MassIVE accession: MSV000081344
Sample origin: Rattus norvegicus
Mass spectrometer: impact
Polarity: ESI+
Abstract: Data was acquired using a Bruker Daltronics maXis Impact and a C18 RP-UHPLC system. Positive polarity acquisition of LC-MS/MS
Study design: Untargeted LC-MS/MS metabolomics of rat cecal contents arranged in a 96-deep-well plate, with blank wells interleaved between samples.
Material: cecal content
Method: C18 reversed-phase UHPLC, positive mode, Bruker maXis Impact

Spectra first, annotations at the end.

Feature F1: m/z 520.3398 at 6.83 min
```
- (86.0964 50) = C5H12N+
- (104.1069 216) = C5H14NO+
- (124.9998 77) = C2H6O4P+
- (184.0738 999) = C5H15NO4P+
- (185.0776 54)
- (520.3402 205) = precursor
```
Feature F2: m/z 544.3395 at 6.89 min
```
- (86.0977 68)
- (104.1066 260) = C5H14NO+
- (125.0016 44)
- (184.0740 999) = C5H15NO4P+
- (185.0790 45)
- (483.2495 68)
- (544.3392 245) = precursor
```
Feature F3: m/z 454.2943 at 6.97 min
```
- (91.0541 60) = C7H7+
- (95.0859 175) = C7H11+
- (107.0860 77) = C8H11+
- (119.0861 105) = C9H11+
- (121.1019 89) = C9H13+
- (123.1165 57) = C9H15+
- (133.1054 74)
- (135.1190 140)
- (145.1006 62) = C11H13+
- (147.1203 99)
- (149.0940 56)
- (149.1322 60) = C11H17+
- (155.0121 57)
- (173.1308 64)
- (175.1473 72)
- (177.1342 55)
- (177.1623 87)
- (187.1491 78) = C14H19+
- (189.1278 120) = C13H17O+
- (199.1527 70)
- (201.1625 90)
- (215.1836 85)
- (227.1829 70)
- (253.1941 60) = C12H30O3P+
- (255.2148 62)
- (282.2778 125)
- (285.2459 65)
- (311.2577 69) = C19H35O3+
- (313.2758 999) = C19H37O3+
- (314.2802 172)
- (383.3352 78)
- (439.3193 57)
```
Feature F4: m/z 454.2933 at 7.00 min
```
- (95.0861 55) = C7H11+
- (109.1020 64) = C8H13+
- (155.0103 61) = C3H8O5P+
- (282.2797 149) = C18H36NO+
- (313.2747 999) = C19H37O3+
- (314.2784 232)
```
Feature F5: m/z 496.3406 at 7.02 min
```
- (86.0965 45) = C5H12N+
- (104.1073 205) = C5H14NO+
- (125.0001 63) = C2H6O4P+
- (184.0740 999) = C5H15NO4P+
- (185.0780 59)
- (313.2761 53) = C19H37O3+
- (478.3286 42) = C24H49NO6P+ loss of H2O
- (496.3393 165) = precursor
```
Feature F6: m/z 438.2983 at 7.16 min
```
- (155.0106 129) = C3H8O5P+
- (266.2856 999) = C18H36N+
- (267.2883 224)
- (284.2955 187) = C18H38NO+
- (285.3007 50)
- (364.2625 86) = C18H39NO4P+ loss of C3H6O2
- (438.2978 66) = precursor
```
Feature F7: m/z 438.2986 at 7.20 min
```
- (98.9841 65) = H4O4P+
- (140.0684 344)
- (155.0118 172)
- (266.2850 999) = C18H36N+
- (267.2873 226)
- (284.2944 239) = C18H38NO+
- (337.2067 81)
- (355.2144 79)
- (364.2634 110) = C18H39NO4P+ loss of C3H6O2
- (438.2988 125) = precursor
```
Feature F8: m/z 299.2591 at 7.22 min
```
- (67.0555 106)
- (69.0696 272) = C5H9+
- (79.0542 170)
- (81.0695 721) = C6H9+
- (83.0865 446) = C6H11+
- (85.0646 83) = C5H9O+
- (91.0538 176) = C7H7+
- (93.0705 250) = C7H9+
- (95.0858 999) = C7H11+
- (96.0890 90)
- (97.1014 522) = C7H13+
- (105.0711 263) = C8H9+
- (107.0855 446) = C8H11+
- (108.0888 76)
- (109.1015 479) = C8H13+
- (111.1157 117)
- (119.0860 221) = C9H11+
- (121.1010 453) = C9H13+
- (123.1178 289) = C9H15+
- (125.0986 98)
- (133.1019 404) = C10H13+
- (135.1168 404) = C10H15+
- (137.0955 105) = C9H13O+
- (147.1178 205) = C11H15+
- (149.1337 339) = C11H17+
- (151.1123 81) = C10H15O+
- (151.1470 101)
- (153.1278 82) = C10H17O+
- (161.1337 304) = C12H17+
- (163.1475 134) = C12H19+
- (165.1312 86)
- (167.1436 71) = C11H19O+
- (175.1484 158)
- (179.1422 93)
- (245.2281 162) = C18H29+ loss of 3 H2O
- (263.2380 179) = C18H31O+ loss of 2 H2O
```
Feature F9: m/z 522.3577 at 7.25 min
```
- (104.1069 240) = C5H14NO+
- (125.0008 89) = C2H6O4P+
- (184.0739 999) = C5H15NO4P+
- (185.0778 61)
- (339.2907 66) = C21H39O3+
- (481.3284 65) = C24H50O7P+ loss of C2H3N
- (504.3483 60) = C26H51NO6P+ loss of H2O
- (505.3500 50)
- (520.3505 45)
- (522.3571 230)
```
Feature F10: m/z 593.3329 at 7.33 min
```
- (180.1024 354) = C10H14NO2+
- (181.1050 42)
- (301.1557 999) = C17H21N2O3+
- (302.1587 222)
- (303.1685 57)
```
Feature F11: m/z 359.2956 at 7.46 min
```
- (81.0705 304) = C6H9+
- (93.0696 204) = C7H9+
- (95.0856 311) = C7H11+
- (105.0696 110) = C8H9+
- (107.0854 456) = C8H11+
- (109.1000 568)
- (119.0859 130) = C9H11+
- (121.1014 487) = C9H13+
- (123.1181 147)
- (133.1002 179)
- (135.0823 110)
- (135.1172 999) = C10H15+
- (136.1220 121)
- (147.1176 282) = C11H15+
- (149.0960 94) = C10H13O+
- (149.1327 819) = C11H17+
- (151.1126 121) = C10H15O+
- (159.1173 111) = C12H15+
- (161.1335 180) = C12H17+
- (163.1134 122)
- (163.1492 376) = C12H19+
- (167.1063 107) = C10H15O2+
- (175.1502 96)
- (177.1273 212) = C12H17O+
- (177.1646 284) = C13H21+
- (181.1234 176) = C11H17O2+
- (189.1633 195) = C14H21+
- (195.1391 269) = C12H19O2+
- (203.1816 168)
- (205.1945 97) = C15H25+
- (221.1487 82)
- (249.1851 238) = C16H25O2+
- (263.2002 124) = C17H27O2+ loss of C7H12
- (323.2688 94)
- (341.2866 92) = C24H37O+ loss of H2O
- (359.2980 268) = precursor
```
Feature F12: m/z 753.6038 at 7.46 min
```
- (135.1170 58) = C10H15+
- (149.1333 119) = C11H17+
- (163.1486 85) = C12H19+
- (177.1651 73) = C13H21+
- (181.1229 43) = C11H17O2+
- (191.1800 43) = C14H23+
- (195.1385 123) = C12H19O2+
- (209.1541 64) = C13H21O2+
- (223.1703 47) = C14H23O2+
- (245.2271 49) = C18H29+
- (249.1856 87) = C16H25O2+
- (263.2017 78) = C17H27O2+
- (277.2172 46) = C18H29O2+
- (323.2734 106) = C24H35+
- (341.2838 160) = C24H37O+
- (342.2894 42)
- (359.2953 999) = C24H39O2+
- (360.2982 295)
```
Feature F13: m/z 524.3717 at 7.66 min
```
- (86.0969 66) = C5H12N+
- (104.1067 328) = C5H14NO+
- (124.9999 74) = C2H6O4P+
- (184.0730 999) = C5H15NO4P+
- (185.0735 48)
- (341.3079 99)
- (506.3607 57) = C26H53NO6P+ loss of H2O
- (524.3745 199) = precursor
```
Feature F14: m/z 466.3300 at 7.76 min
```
- (89.0590 63)
- (98.9837 106) = H4O4P+
- (155.0096 336)
- (294.3163 999) = C20H40N+
- (295.3188 257)
- (312.3286 194) = C20H42NO+
- (313.3304 57)
- (392.2941 80) = C20H43NO4P+ loss of C3H6O2
- (393.2898 60)
- (448.3227 58)
- (466.3293 165) = precursor
```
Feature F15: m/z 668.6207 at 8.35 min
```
- (283.2635 999) = C18H35O2+
- (284.2660 206)
- (311.2956 820) = C20H39O2+
- (312.2981 210)
- (668.6176 465) = precursor
```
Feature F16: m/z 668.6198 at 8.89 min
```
- (283.2645 912) = C18H35O2+
- (284.2694 159)
- (297.2790 51) = C19H37O2+
- (311.2948 999) = C20H39O2+
- (312.2997 177)
- (313.3012 53)
- (398.3610 48)
- (668.6220 435) = precursor
```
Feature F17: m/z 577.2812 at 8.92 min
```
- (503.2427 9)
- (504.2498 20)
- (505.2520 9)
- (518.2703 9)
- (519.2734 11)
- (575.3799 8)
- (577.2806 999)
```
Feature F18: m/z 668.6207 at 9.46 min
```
- (283.2287 48) = C17H31O3+
- (283.2633 901) = C18H35O2+
- (284.2672 194)
- (297.2809 73) = C19H37O2+
- (311.2946 999) = C20H39O2+
- (312.2986 236)
- (384.3522 51)
- (668.6181 569) = precursor
```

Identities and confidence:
F1 (520.3398): lysophosphatidylcholine; LPC 18:2; C26H50NO7P; [M+H]+. The chain is known only by its carbons and double bonds.
F2 (544.3395): Level 3: LPC 20:4 | C28H50NO7P | [M+H]+.
F3 (454.2943): LPE 16:0, C21H44NO7P, [M+H]+; lysophosphatidylethanolamine by its class-specific fragments.
F4 (454.2933): Level 3: LPE 16:0 | C21H44NO7P | [M+H]+.
F5 (496.3406): LPC 16:0, C24H50NO7P, [M+H]+; lysophosphatidylcholine by its class-specific fragments.
F6 (438.2983): [M+H]+ of LPE O-16:1, C21H44NO6P; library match, given at the level the spectrum supports. Class: ether lysophosphatidylethanolamine.
F7 (438.2986): Ion C21H45NO6P+, likely [M+H]+ of C21H44NO6P; structure open. Class: Glycerophospholipids.
F8 (299.2591): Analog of FA 18:2; mass difference +18.0106, +H2O. Ion formula C18H35O3+. Most simply water added: a hydrated form, or a less dehydrated ion of the same compound, position undetermined. The scaffold is a hypothesis.
F9 (522.3577): LPC 18:1, C26H52NO7P, [M+H]+; lysophosphatidylcholine by its class-specific fragments.
F10 (593.3329): Ion formula C33H45N4O6+; adduct and structure open. Class: Tetrapyrroles and derivatives.
F11 (359.2956): Ion formula C24H39O2+; adduct and structure open. Class: Steroids and steroid derivatives.
F12 (753.6038): Ion formula C48H81O6+; adduct and structure open. Class: Steroids and steroid derivatives.
F13 (524.3717): Lipid: LPC 18:0 (C26H54NO7P, [M+H]+).
F14 (466.3300): Ion C23H49NO6P+, likely [M+H]+ of C23H48NO6P; structure open. Class: Glycerophospholipids.
Structure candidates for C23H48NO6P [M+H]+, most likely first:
- CCCCCCCCC=CCCCCCCCCNCCOP(=O)(O)OCC(O)CO (in silico) 0.09
- other 0.91
F15 (668.6207): Tentative composition C41H82NO5+.
F16 (668.6198): Tentative composition C41H82NO5+.
F17 (577.2812): No confident match or formula.
F18 (668.6207): Tentative composition C41H82NO5+.
